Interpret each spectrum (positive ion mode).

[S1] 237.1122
large (50-100%): 181.049 [C9H9O4+ (C4H8 lost)] 209.117 [C12H17O3+ (CO lost)] 237.112 [C13H17O4+ (precursor)] | medium (15-50%): 111.044 [C6H7O2+ (C7H10O2 lost)] 153.055 [C8H9O3+ (C5H8O lost)] 191.107 [C12H15O2+ (CH2O2 lost)] 195.101 [C11H15O3+ (C2H2O lost)] | small (0-15%): 83.049 [C5H7O+ (C8H10O3 lost)] 111.080 [C7H11O+ (C6H6O3 lost)] 125.023 [C6H5O3+ (C7H12O lost)] 125.060 [C7H9O2+ (C6H8O2 lost)] 135.044 [C8H7O2+ (C5H10O2 lost)] 139.039 [C7H7O3+ (C6H10O lost)] 163.039 [C9H7O3+ (C4H10O lost)] 163.112 [C11H15O+ (C2H2O3 lost)] 163.148 181.122 [C11H17O2+ (C2O2 lost)] 219.102 [C13H15O3+ (H2O lost)]
Assignment: Composition C13H17O4+; not identified further. Observed at 10.1 min.

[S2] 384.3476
large (50-100%): 284.259 [C17H34NO2+ (C6H12O lost)] 384.348 [C23H46NO3+ (precursor)] | medium (15-50%): 227.201 [C14H27O2+ (C9H19NO lost)] | small (0-15%): 81.070 [C6H9+] 85.065 [C5H9O+] 93.070 [C7H9+] 95.086 [C7H11+] 102.091 [C5H12NO+] 107.086 [C8H11+] 109.065 [C7H9O+] 109.101 [C8H13+] 119.086 [C9H11+] 121.101 123.117 [C9H15+] 133.101 145.101 [C11H13+] 151.112 [C10H15O+] 244.227 [C14H30NO2+ (C9H16O lost)]
Assignment: C23H46NO3+; most likely C23H45NO3 as [M+H]+. No structure assigned. Observed at 9.8 min.
Candidates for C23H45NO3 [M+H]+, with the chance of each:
  19% CCCCCCCCCCCC(=O)OCCN1C(C)(C)CC(O)CC1(C)C (in silico)
  81% not listed

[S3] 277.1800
large (50-100%): 93.070 [C7H9+ (C10H16O3 lost)] 95.085 [C7H11+ (C10H14O3 lost)] 107.085 [C8H11+ (C9H14O3 lost)] 121.101 147.044 [C9H7O2+ (C8H18O lost)] 165.055 [C9H9O3+ (C8H16 lost)] 221.117 [C13H17O3+ (C4H8 lost)] 259.206 277.181 [C17H25O3+ (precursor)] | medium (15-50%): 81.070 [C6H9+ (C11H16O3 lost)] 109.101 [C8H13+ (C9H12O3 lost)] 119.085 [C9H11+ (C8H14O3 lost)] 133.101 135.117 [C10H15+ (C7H10O3 lost)] 145.101 [C11H13+ (C6H12O3 lost)] 147.117 [C11H15+ (C6H10O3 lost)] 159.117 [C12H15+ (C5H10O3 lost)] 259.170 [C17H23O2+ (H2O lost)]
Assignment: Composition C17H25O3+; not identified further. Observed at 10.1 min.

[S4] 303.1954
large (50-100%): 151.112 [C10H15O+ (C9H12O2 lost)] 195.101 [C11H15O3+ (C8H12 lost)] 213.127 [C15H17O+ (C4H10O2 lost)] | medium (15-50%): 99.044 [C5H7O2+] 135.080 [C9H11O+ (C10H16O2 lost)] 165.091 [C10H13O2+ (C9H14O lost)] 179.106 [C11H15O2+ (C8H12O lost)] 187.112 [C13H15O+ (C6H12O2 lost)] 193.122 [C12H17O2+ (C7H10O lost)] 303.195 [C19H27O3+ (precursor)] | small (0-15%): 109.065 [C7H9O+ (C12H18O2 lost)] 119.085 [C9H11+ (C10H16O3 lost)] 121.065 [C8H9O+ (C11H18O2 lost)] 123.044 [C7H7O2+ (C12H20O lost)] 136.088 209.117 [C12H17O3+ (C7H10 lost)] 245.154 [C16H21O2+ (C3H6O lost)] 271.169 [C18H23O2+ (CH4O lost)]
Assignment: Composition C19H27O3+; not identified further. Observed at 10.1 min.

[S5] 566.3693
large (50-100%): 548.358 [C31H50NO7+ (H2O lost)] 566.370 [C31H52NO8+ (precursor)] | medium (15-50%): 95.086 [C7H11+] 280.191 [C16H26NO3+] 486.359 [C30H48NO4+ (CH4O4 lost)] 504.369 [C30H50NO5+ (CH2O3 lost)] 530.348 [C31H48NO6+ (2 H2O lost)] | small (0-15%): 81.070 [C6H9+] 93.070 [C7H9+] 95.049 [C6H7O+] 107.086 [C8H11+] 109.101 [C8H13+] 119.086 [C9H11+] 121.101 126.091 [C7H12NO+] 133.101 145.101 [C11H13+] 184.073 [C9H12O4+•]
Assignment: Best ion formula, uncertain: C31H52NO8+. Observed at 10.0 min.

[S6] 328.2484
large (50-100%): 86.097 [C5H12N+] 132.102 [C6H14NO2+ (C12H20O2 lost)] 282.243 [C17H32NO2+ (CH2O2 lost)] | medium (15-50%): 81.070 [C6H9+] 95.086 [C7H11+] 137.132 [C10H17+ (C8H17NO4 lost)] 155.143 328.248 [C18H34NO4+ (precursor)] | small (0-15%): 116.071 264.232 [C17H30NO+ (CH2O2 + H2O lost)] 310.238 [C18H32NO3+ (H2O lost)]
Assignment: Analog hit: 3-hydroxydecanoyl leucine | CCCCCCCC(O)CC(=O)NC(CC(C)C)C(=O)O | [M+H]+ | delta +26.0157 | +C2H2. That gives C18H33NO4 ([M+H]+). Likely change: C2H2 more (two carbons and a double bond). The scaffold is a hypothesis. Observed at 10.0 min.

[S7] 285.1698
large (50-100%): 167.107 [C10H15O2+ (C5H10O3 lost)] 169.086 [C9H13O3+ (C6H12O2 lost)] 179.143 [C12H19O+ (C3H6O4 lost)] 211.133 [C12H19O3+ (C3H6O2 lost)] 267.159 [C15H23O4+ (H2O lost)] | medium (15-50%): 111.080 [C7H11O+ (C8H14O4 lost)] 139.075 [C8H11O2+ (C7H14O3 lost)] 141.091 [C8H13O2+ (C7H12O3 lost)] 151.075 [C9H11O2+ (C6H14O3 lost)] 197.153 [C12H21O2+ (C3H4O3 lost)] 207.138 [C13H19O2+ (C2H6O3 lost)] 225.148 [C13H21O3+ (C2H4O2 lost)] 253.143 [C14H21O4+ (CH4O lost)] | small (0-15%): 95.086 [C7H11+ (C8H14O5 lost)] 97.065 [C6H9O+ (C9H16O4 lost)] 109.065 [C7H9O+ (C8H16O4 lost)] 123.080 [C8H11O+ (C7H14O4 lost)] 165.127 [C11H17O+ (C4H8O4 lost)]
Assignment: Composition C15H25O5+; not identified further. Observed at 10.0 min.

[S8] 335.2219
large (50-100%): 163.075 [C10H11O2+ (C10H20O2 lost)] 317.211 [C20H29O3+ (H2O lost)] 335.221 [C20H31O4+ (precursor)] | medium (15-50%): 81.070 [C6H9+] 93.070 [C7H9+] 95.086 [C7H11+] 107.086 [C8H11+] 109.101 [C8H13+] 119.086 [C9H11+] 121.101 133.101 135.117 [C10H15+] 145.101 [C11H13+ (C9H18O4 lost)] 147.117 [C11H15+ (C9H16O4 lost)] 159.117 [C12H15+ (C8H16O4 lost)] 173.133 [C13H17+ (C7H14O4 lost)] 289.215 299.200 [C20H27O2+ (2 H2O lost)]
Assignment: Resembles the [M+H-2H2O]+ spectrum of FA 18:2;O3 (m/z 293.2111); the precursor differs by +C2H2O. Ion formula C20H31O4+. Most simply an acetyl group added, position undetermined. Treat the relationship as a lead only. Observed at 9.8 min.

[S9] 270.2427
large (50-100%): 210.222 [C14H28N+ (C2H4O2 lost)] 211.206 [C14H27O+ (C2H5NO lost)] | medium (15-50%): 95.086 [C7H11+ (C9H21NO2 lost)] 210.121 214.115 228.232 [C14H30NO+ (C2H2O lost)] 238.115 252.233 [C16H30NO+ (H2O lost)] 270.244 [C16H32NO2+ (precursor)] | small (0-15%): 81.069 [C6H9+ (C10H23NO2 lost)] 109.101 [C8H13+ (C8H19NO2 lost)] 123.117 [C9H15+ (C7H17NO2 lost)] 155.143 [C10H19O+ (C6H13NO lost)] 181.086 182.089 209.117 213.112 252.205
Assignment: C16H32NO2+; most likely C16H31NO2 as [M+H]+. No structure assigned. Observed at 10.1 min.
Candidates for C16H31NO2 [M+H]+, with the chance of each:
  10% N-(5-oxotetradecyl)acetamide, CCCCCCCCCC(=O)CCCCNC(C)=O
  5% N-(4-oxotetradecyl)acetamide, CCCCCCCCCCC(=O)CCCNC(C)=O
  85% not listed

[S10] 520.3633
large (50-100%): 520.363 [C30H50NO6+ (precursor)] | small (0-15%): 81.070 [C6H9+] 93.070 [C7H9+] 95.049 [C6H7O+] 95.085 [C7H11+] 105.070 [C8H9+] 107.086 [C8H11+] 109.065 [C7H9O+] 109.101 [C8H13+] 119.086 [C9H11+] 121.101 133.101 135.080 [C9H11O+] 145.101 [C11H13+] 147.117 [C11H15+] 149.096 [C10H13O+] 159.117 [C12H15+] 236.149 [C10H22NO5+]
Assignment: [M+H]+ of LDGTS 20:5, C30H49NO6 (rule-based lipid annotation). Observed at 9.9 min.

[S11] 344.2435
large (50-100%): 86.097 [C5H12N+] 298.238 [C17H32NO3+ (CH2O2 lost)] | medium (15-50%): 132.102 [C6H14NO2+] 149.133 | small (0-15%): 81.070 [C6H9+] 93.070 [C7H9+] 95.086 [C7H11+] 167.143 194.154 280.227 [C17H30NO2+ (CH2O2 + H2O lost)] 326.233 [C18H32NO4+ (H2O lost)] 344.243 [C18H34NO5+ (precursor)]
Assignment: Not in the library, but it fragments like 3-hydroxydecanoyl leucine (CCCCCCCC(O)CC(=O)NC(CC(C)C)C(=O)O) offset by +42.0106 = +C2H2O. Formula C18H33NO5, [M+H]+. The formula is firmer than the structure. Observed at 9.8 min.

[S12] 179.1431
large (50-100%): 179.143 [C12H19O+ (precursor)] | medium (15-50%): 109.101 [C8H13+ (C4H6O lost)] 121.101 161.132 [C12H17+ (H2O lost)] | small (0-15%): 81.070 [C6H9+ (C6H10O lost)] 85.065 [C5H9O+ (C7H10 lost)] 93.070 [C7H9+ (C5H10O lost)] 95.049 [C6H7O+ (C6H12 lost)] 95.085 [C7H11+ (C5H8O lost)] 105.070 [C8H9+ (C4H10O lost)] 107.085 [C8H11+ (C4H8O lost)] 109.065 [C7H9O+ (C5H10 lost)] 119.085 [C9H11+ (C3H8O lost)] 123.080 [C8H11O+ (C4H8 lost)] 133.101 135.117 [C10H15+ (C2H4O lost)] 137.096 [C9H13O+ (C3H6 lost)] 137.132 [C10H17+ (C2H2O lost)]
Assignment: Composition C12H19O+; not identified further. Observed at 10.0 min.

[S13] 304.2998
large (50-100%): 304.300 [C21H38N+ (precursor)] | medium (15-50%): 91.054 [C7H7+] 212.237 [C14H30N+ (C7H8 lost)]
Assignment: Benzododecinium, CCCCCCCCCCCC[N+](C)(C)Cc1ccccc1 or a close isomer (C21H38N, [M]+). Class: Benzene and substituted derivatives. Observed at 10.1 min.
Candidates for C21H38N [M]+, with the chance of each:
  97% Benzododecinium, CCCCCCCCCCCC[N+](C)(C)Cc1ccccc1
  3% not listed

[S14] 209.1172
large (50-100%): 209.117 [C12H17O3+ (precursor)] | medium (15-50%): 83.049 [C5H7O+ (C7H10O2 lost)] 85.029 [C4H5O2+ (C8H12O lost)] 93.070 [C7H9+ (C5H8O3 lost)] 95.049 [C6H7O+ (C6H10O2 lost)] 107.086 [C8H11+ (C4H6O3 lost)] 109.101 [C8H13+ (C4H4O3 lost)] 111.044 [C6H7O2+ (C6H10O lost)] 125.060 [C7H9O2+ (C5H8O lost)] 139.039 [C7H7O3+ (C5H10 lost)] 153.055 [C8H9O3+ (C4H8 lost)] 163.112 [C11H15O+ (CH2O2 lost)] 181.122 [C11H17O2+ (CO lost)] 191.107 [C12H15O2+ (H2O lost)] | small (0-15%): 81.070 [C6H9+ (C6H8O3 lost)] 121.101 135.117 [C10H15+ (C2H2O3 lost)] 181.086 [C10H13O3+ (C2H4 lost)]
Assignment: Composition C12H17O3+; not identified further. Observed at 10.1 min.

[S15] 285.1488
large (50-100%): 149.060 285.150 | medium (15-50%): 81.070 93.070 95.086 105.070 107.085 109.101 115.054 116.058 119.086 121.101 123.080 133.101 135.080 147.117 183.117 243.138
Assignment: No annotation. Observed at 9.7 min.

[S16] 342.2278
large (50-100%): 229.159 [C16H21O+ (C2H11NO4 lost)] 275.164 [C17H23O3+ (CH9NO2 lost)] 279.195 [C17H27O3+ (CH5NO2 lost)] 293.175 [C17H25O4+ (CH7NO lost)] | medium (15-50%): 149.096 [C10H13O+ (C8H19NO4 lost)] 191.106 201.164 [C15H21+ (C3H11NO5 lost)] 247.169 [C16H23O2+ (C2H9NO3 lost)] 257.153 [C17H21O2+ (CH11NO3 lost)] 311.185 [C17H27O5+ (CH5N lost)] 325.201 [C18H29O5+ (NH3 lost)] | small (0-15%): 107.085 [C8H11+] 165.091 [C10H13O2+ (C8H19NO3 lost)] 187.148 [C14H19+ (C4H13NO5 lost)] 215.143 [C15H19O+ (C3H13NO4 lost)] 219.102 231.174 [C16H23O+ (C2H9NO4 lost)] 233.117
Assignment: C18H32NO5+; most likely C18H28O5 as [M+NH4]+. No structure assigned. Observed at 10.0 min.

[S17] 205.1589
large (50-100%): 205.159 [C14H21O+ (precursor)] | small (0-15%): 85.029 95.086 [C7H11+ (C7H10O lost)] 105.070 [C8H9+ (C6H12O lost)] 107.086 [C8H11+ (C6H10O lost)] 119.086 [C9H11+ (C5H10O lost)] 121.101 131.086 [C10H11+ (C4H10O lost)] 135.080 [C9H11O+ (C5H10 lost)] 145.101 [C11H13+ (C3H8O lost)] 147.117 [C11H15+ (C3H6O lost)] 149.060 149.096 [C10H13O+ (C4H8 lost)] 159.117 [C12H15+ (C2H6O lost)] 163.076 163.112 [C11H15O+ (C3H6 lost)] 187.112 187.148 [C14H19+ (H2O lost)]
Assignment: Composition C14H21O+; not identified further. Observed at 9.8 min.

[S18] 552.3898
large (50-100%): 552.390 [C31H54NO7+ (precursor)] | medium (15-50%): 534.379 [C31H52NO6+ (H2O lost)] | small (0-15%): 81.070 [C6H9+] 93.070 [C7H9+] 95.049 [C6H7O+] 95.086 [C7H11+] 107.086 [C8H11+] 112.076 [C6H10NO+] 123.080 [C8H11O+] 133.101 156.102 [C8H14NO2+] 236.165 [C14H22NO2+] 310.201 [C17H28NO4+] 424.321 [C28H42NO2+ (C3H12O5 lost)] 442.332 [C28H44NO3+ (C3H10O4 lost)] 460.343 [C28H46NO4+ (C3H8O3 lost)] 498.358 [C31H48NO4+ (3 H2O lost)] 516.368 [C31H50NO5+ (2 H2O lost)]
Assignment: Composition C31H54NO7+; not identified further. Observed at 9.8 min.

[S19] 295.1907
large (50-100%): 263.164 [C16H23O3+ (CH4O lost)] | medium (15-50%): 99.044 [C5H7O2+ (C12H20O2 lost)] 165.091 [C10H13O2+ (C7H14O2 lost)] 203.143 [C14H19O+ (C3H8O3 lost)] 207.102 [C12H15O3+ (C5H12O lost)] | small (0-15%): 95.086 [C7H11+] 101.060 [C5H9O2+ (C12H18O2 lost)] 107.086 [C8H11+ (C9H16O4 lost)] 119.086 [C9H11+ (C8H16O4 lost)] 131.070 [C6H11O3+ (C11H16O lost)] 133.101 147.080 [C10H11O+ (C7H16O3 lost)] 161.096 [C11H13O+ (C6H14O3 lost)] 165.127 [C11H17O+ (C6H10O3 lost)] 221.118 [C13H17O3+ (C4H10O lost)] 221.153 [C14H21O2+ (C3H6O2 lost)] 295.195
Assignment: C17H27O4+; most likely C17H26O4 as [M+H]+. No structure assigned. Observed at 9.8 min.

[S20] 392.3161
large (50-100%): 81.070 [C6H9+] 95.086 [C7H11+] 109.101 [C8H13+] 120.066 [C4H10NO3+] 149.133 [C11H17+] 188.128 [C9H18NO3+] | medium (15-50%): 93.070 [C7H9+] 102.055 [C4H8NO2+] 107.086 [C8H11+] 121.101 123.117 [C9H15+] 135.117 [C10H15+] 205.195 [C15H25+ (C9H17NO3 lost)] 392.320 [C24H42NO3+ (precursor)] | small (0-15%): 79.054 [C6H7+] 87.044 [C4H7O2+] 357.209 375.218
Assignment: C24H42NO3+; most likely C24H41NO3 as [M+H]+. No structure assigned. Observed at 9.7 min.

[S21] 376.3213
large (50-100%): 104.071 [C4H10NO2+] 172.133 [C9H18NO2+] 376.321 [C24H42NO2+ (precursor)] | medium (15-50%): 81.070 [C6H9+] 95.086 [C7H11+] 107.086 [C8H11+] 109.101 [C8H13+] 121.101 123.117 [C9H15+] 135.117 [C10H15+] 149.132 [C11H17+] | small (0-15%): 79.054 [C6H7+] 86.060 [C4H8NO+] 87.044 [C4H7O2+] 93.070 [C7H9+] 97.101 [C7H13+] 116.071 [C5H10NO2+] 205.195 [C15H25+ (C9H17NO2 lost)]
Assignment: C24H42NO2+; most likely C24H41NO2 as [M+H]+. No structure assigned. Observed at 9.7 min.

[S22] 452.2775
large (50-100%): 311.258 [C19H35O3+ (C2H8NO4P lost)] | small (0-15%): 81.070 [C6H9+] 83.086 [C6H11+] 85.065 [C5H9O+] 93.070 [C7H9+] 95.049 [C6H7O+] 95.086 [C7H11+] 97.101 [C7H13+] 105.070 [C8H9+] 107.086 [C8H11+] 109.065 [C7H9O+] 109.101 [C8H13+] 119.086 [C9H11+] 121.101 123.117 [C9H15+] 133.101 135.117 [C10H15+] 145.101 [C11H13+]
Assignment: LPE 16:1, C21H42NO7P, [M+H]+; lysophosphatidylethanolamine by its class-specific fragments. Observed at 9.8 min.

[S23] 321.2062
large (50-100%): 219.138 [C14H19O2+ (C5H10O2 lost)] 303.231 321.205 [C19H29O4+ (precursor)] | medium (15-50%): 81.070 [C6H9+] 85.065 [C5H9O+] 93.070 [C7H9+] 95.085 [C7H11+] 97.028 [C5H5O2+] 107.085 [C8H11+] 109.101 [C8H13+] 119.085 [C9H11+] 121.101 133.101 151.112 [C10H15O+ (C9H14O3 lost)] 191.143 [C13H19O+ (C6H10O3 lost)] 265.108 285.221 289.180 [C18H25O3+ (CH4O lost)]
Assignment: Composition C19H29O4+; not identified further. Observed at 10.1 min.

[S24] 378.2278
large (50-100%): 120.081 [C8H10N+] | medium (15-50%): 166.086 [C9H12NO2+] 332.222 [C20H30NO3+ (CH2O2 lost)] | small (0-15%): 81.070 [C6H9+] 95.086 [C7H11+] 146.060 [C9H8NO+] 149.133 [C11H17+] 378.228 [C21H32NO5+ (precursor)]
Assignment: C21H32NO5+; most likely C21H31NO5 as [M+H]+. No structure assigned. Class: Carboxylic acids and derivatives. Observed at 9.8 min.

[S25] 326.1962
large (50-100%): 165.091 [C10H13O2+ (C7H15NO3 lost)] | medium (15-50%): 179.107 [C11H15O2+ (C6H13NO3 lost)] 196.141 207.101 [C12H15O3+ (C5H13NO2 lost)] | small (0-15%): 81.070 [C6H9+] 93.070 [C7H9+] 95.086 [C7H11+] 107.085 [C8H11+] 109.101 [C8H13+] 111.080 [C7H11O+] 119.086 [C9H11+] 125.096 [C8H13O+] 133.101 135.080 [C9H11O+ (C8H17NO4 lost)] 195.138 [C12H19O2+ (C5H9NO3 lost)] 225.112 [C12H17O4+ (C5H11NO lost)] 236.110 291.194
Assignment: Composition C17H28NO5+; not identified further. Observed at 9.9 min.

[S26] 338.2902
large (50-100%): 89.060 195.123 [C8H19O5+ (C9H21N lost)] | medium (15-50%): 85.101 [C6H13+] 109.101 [C8H13+] 133.086 303.232 321.265 | small (0-15%): 81.070 [C6H9+] 95.086 [C7H11+] 107.070 [C4H11O3+] 107.085 [C8H11+] 119.085 [C9H11+] 121.101 147.117 [C11H15+ (C6H25NO5 lost)] 177.112 275.201 285.222 321.210
Assignment: C17H40NO5+; most likely C17H36O5 as [M+NH4]+. No structure assigned. Class: Organooxygen compounds. Observed at 10.0 min.
Candidates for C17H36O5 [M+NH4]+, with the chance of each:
  33% 2-[2-[2-(2-nonoxyethoxy)ethoxy]ethoxy]ethanol, CCCCCCCCCOCCOCCOCCOCCO
  6% 2-[2-[2-[2-(7-methyloctoxy)ethoxy]ethoxy]ethoxy]ethanol, CC(C)CCCCCCOCCOCCOCCOCCO
  61% not listed

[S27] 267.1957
large (50-100%): 81.070 [C6H9+ (C10H18O3 lost)] 93.070 [C7H9+ (C9H18O3 lost)] 95.086 [C7H11+ (C9H16O3 lost)] 107.086 [C8H11+ (C8H16O3 lost)] 109.101 [C8H13+ (C8H14O3 lost)] 119.086 [C9H11+ (C7H16O3 lost)] 121.101 133.101 135.117 [C10H15+ (C6H12O3 lost)] 147.117 [C11H15+ (C5H12O3 lost)] 249.149 249.185 [C16H25O2+ (H2O lost)] | medium (15-50%): 105.070 [C8H9+ (C8H18O3 lost)] 123.117 [C9H15+ (C7H12O3 lost)] 137.096 [C9H13O+ (C7H14O2 lost)] 193.122 [C12H17O2+ (C4H10O lost)] 207.117 235.133
Assignment: Composition C16H27O3+; not identified further. Observed at 9.7 min.

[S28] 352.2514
large (50-100%): 124.006 [C2H6NO3S+] 334.241 [C17H36NO3S+ (H2O lost)] | medium (15-50%): 95.086 [C7H11+] 335.222 352.252 [C17H38NO4S+ (precursor)] | small (0-15%): 81.070 [C6H9+] 83.086 [C6H11+] 97.101 [C7H13+] 105.996 [C2H4NO2S+] 109.101 [C8H13+] 123.117 [C9H15+] 165.127 [C11H17O+ (C6H21NO3S lost)] 252.269 [C17H34N+ (H4O4S lost)] 299.200 317.211
Assignment: C17H38NO4S+; most likely C17H37NO4S as [M+H]+. No structure assigned. Observed at 9.8 min.

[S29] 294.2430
large (50-100%): 89.060 151.096 | medium (15-50%): 81.070 [C6H9+] 85.101 [C6H13+] 93.070 [C7H9+] 95.086 [C7H11+ (C11H21NO2 lost)] 107.085 [C8H11+ (C10H21NO2 lost)] 109.101 [C8H13+ (C10H19NO2 lost)] 121.101 133.086 139.112 [C9H15O+ (C9H17NO lost)] 277.238 | small (0-15%): 79.054 [C6H7+] 119.086 [C9H11+ (C9H21NO2 lost)] 135.117 [C10H15+ (C8H17NO2 lost)] 137.096 [C9H13O+ (C9H19NO lost)] 276.110 277.215 [C18H29O2+ (NH3 lost)]
Assignment: Composition C18H32NO2+; not identified further. Observed at 10.0 min.

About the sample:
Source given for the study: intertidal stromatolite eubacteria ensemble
Acquired on: Q Exactive
Site: S8
Method: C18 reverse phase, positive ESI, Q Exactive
Setting: stromatolite barrage pool
Material: pool water (dissolved organic matter)
Title: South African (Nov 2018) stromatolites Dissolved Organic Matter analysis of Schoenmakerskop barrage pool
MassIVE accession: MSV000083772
